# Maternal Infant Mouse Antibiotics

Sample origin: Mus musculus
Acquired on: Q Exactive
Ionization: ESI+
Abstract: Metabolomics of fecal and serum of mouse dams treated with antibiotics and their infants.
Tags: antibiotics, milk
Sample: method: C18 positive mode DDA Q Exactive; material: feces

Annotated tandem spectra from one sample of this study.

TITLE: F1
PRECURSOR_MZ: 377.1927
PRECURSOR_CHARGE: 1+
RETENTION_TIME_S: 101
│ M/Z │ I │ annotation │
│ 74.0605 │ 713 │ C3H8NO+ │
│ 84.0446 │ 65 │ C4H6NO+ │
│ 86.0967 │ 143 │ C5H12N+ │
│ 99.0441 │ 97 │ C5H7O2+ │
│ 117.0548 │ 213 │ C5H9O3+ │
│ 130.0503 │ 103 │ C5H8NO3+ │
│ 188.0921 │ 165 │ C8H14NO4+ │
│ 200.0920 │ 114 │ C9H14NO4+ │
│ 202.1077 │ 66 │ C9H16NO4+ │
│ 218.1028 │ 999 │ C9H16NO5+ │
│ 219.1063 │ 94 │  │
│ 233.1502 │ 62 │ C10H21N2O4+ │
│ 331.1867 │ 235 │ C15H27N2O6+ loss of CH2O2 │
│ 377.1926 │ 158 │ precursor │
-> Ion C16H29N2O8+, likely [M+H]+ of C16H28N2O8; structure open. Estimated probability 0.80.

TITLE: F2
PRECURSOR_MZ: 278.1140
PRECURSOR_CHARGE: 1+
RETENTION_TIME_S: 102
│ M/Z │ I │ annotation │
│ 70.0655 │ 98 │ C4H8N+ │
│ 112.0872 │ 55 │ C5H10N3+ │
│ 120.0447 │ 56 │ C7H6NO+ │
│ 141.0662 │ 214 │ C6H9N2O2+ │
│ 149.0237 │ 228 │ C8H5O3+ │
│ 162.0554 │ 198 │ C9H8NO2+ │
│ 176.0709 │ 71 │ C10H10NO2+ │
│ 186.0916 │ 78 │ C12H12NO+ loss of CH4N2O3 │
│ 190.0503 │ 77 │ C10H8NO3+ loss of C3H8N2O │
│ 232.1084 │ 149 │ C12H14N3O2+ loss of CH2O2 │
│ 233.0930 │ 47 │ C12H13N2O3+ loss of CH3NO │
│ 260.1035 │ 726 │ C13H14N3O3+ loss of H2O │
│ 261.1069 │ 147 │  │
│ 278.1141 │ 999 │ precursor │
-> Ion formula C13H16N3O4+; adduct and structure open. Estimated probability 0.94.

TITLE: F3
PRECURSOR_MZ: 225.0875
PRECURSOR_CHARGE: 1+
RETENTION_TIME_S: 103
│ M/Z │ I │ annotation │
│ 58.0657 │ 183 │ C3H8N+ │
│ 79.0546 │ 160 │ C6H7+ │
│ 90.9768 │ 182 │  │
│ 93.0701 │ 467 │ C7H9+ │
│ 107.0859 │ 152 │ C8H11+ │
│ 119.0857 │ 243 │ C9H11+ │
│ 121.0651 │ 259 │ C8H9O+ │
│ 155.0704 │ 255 │ C8H11O3+ loss of C2H2N2O │
│ 161.0599 │ 217 │  │
│ 161.1328 │ 399 │  │
│ 165.0551 │ 429 │ C9H9O3+ loss of CH4N2O │
│ 179.0705 │ 375 │  │
│ 207.0768 │ 999 │ C10H11N2O3+ loss of H2O │
│ 225.0873 │ 207 │ precursor │
-> Ion C10H13N2O4+, likely [M+H]+ of C10H12N2O4; structure open. Estimated probability 0.71.

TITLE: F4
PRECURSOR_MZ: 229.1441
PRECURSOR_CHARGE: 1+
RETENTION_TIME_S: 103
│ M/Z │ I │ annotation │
│ 71.0495 │ 479 │ C4H7O+ │
│ 81.0702 │ 390 │ C6H9+ │
│ 86.0966 │ 205 │  │
│ 93.0701 │ 872 │ C7H9+ │
│ 95.0857 │ 260 │ C7H11+ │
│ 121.0649 │ 449 │ C8H9O+ │
│ 123.0806 │ 387 │ C8H11O+ │
│ 133.1015 │ 796 │ C10H13+ loss of C2H8O4 │
│ 141.0911 │ 253 │ C8H13O2+ loss of C4H8O2 │
│ 147.1171 │ 907 │ C11H15+ loss of CH6O4 │
│ 149.0600 │ 361 │ C9H9O2+ loss of C3H12O2 │
│ 151.1120 │ 450 │ C10H15O+ loss of C2H6O3 │
│ 165.1277 │ 999 │ C11H17O+ loss of CH2O2 + H2O │
│ 193.1226 │ 562 │ C12H17O2+ loss of 2 H2O │
-> Level 4: C12H20O4 | [M+H]+.

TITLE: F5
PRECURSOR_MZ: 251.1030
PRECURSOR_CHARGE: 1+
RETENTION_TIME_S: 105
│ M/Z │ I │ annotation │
│ 86.0966 │ 35 │  │
│ 133.0762 │ 37 │ C8H9N2+ │
│ 153.0914 │ 52 │ C9H13O2+ loss of C3H2N2O2 │
│ 163.0870 │ 71 │ C9H11N2O+ loss of C3H4O3 │
│ 175.0865 │ 50 │ C10H11N2O+ loss of C2H4O3 │
│ 189.0662 │ 23 │ C10H9N2O2+ loss of C2H6O2 │
│ 203.0817 │ 77 │ C11H11N2O2+ loss of CH4O2 │
│ 205.0976 │ 53 │ C11H13N2O2+ loss of CH2O2 │
│ 207.0767 │ 376 │ C10H11N2O3+ loss of C2H4O │
│ 208.0801 │ 47 │  │
│ 221.0924 │ 63 │ C11H13N2O3+ loss of CH2O │
│ 233.0925 │ 565 │ C12H13N2O3+ loss of H2O │
│ 234.0961 │ 91 │  │
│ 251.1031 │ 999 │ precursor │
-> Ion formula C12H15N2O4+; adduct and structure open. Estimated probability 0.96.
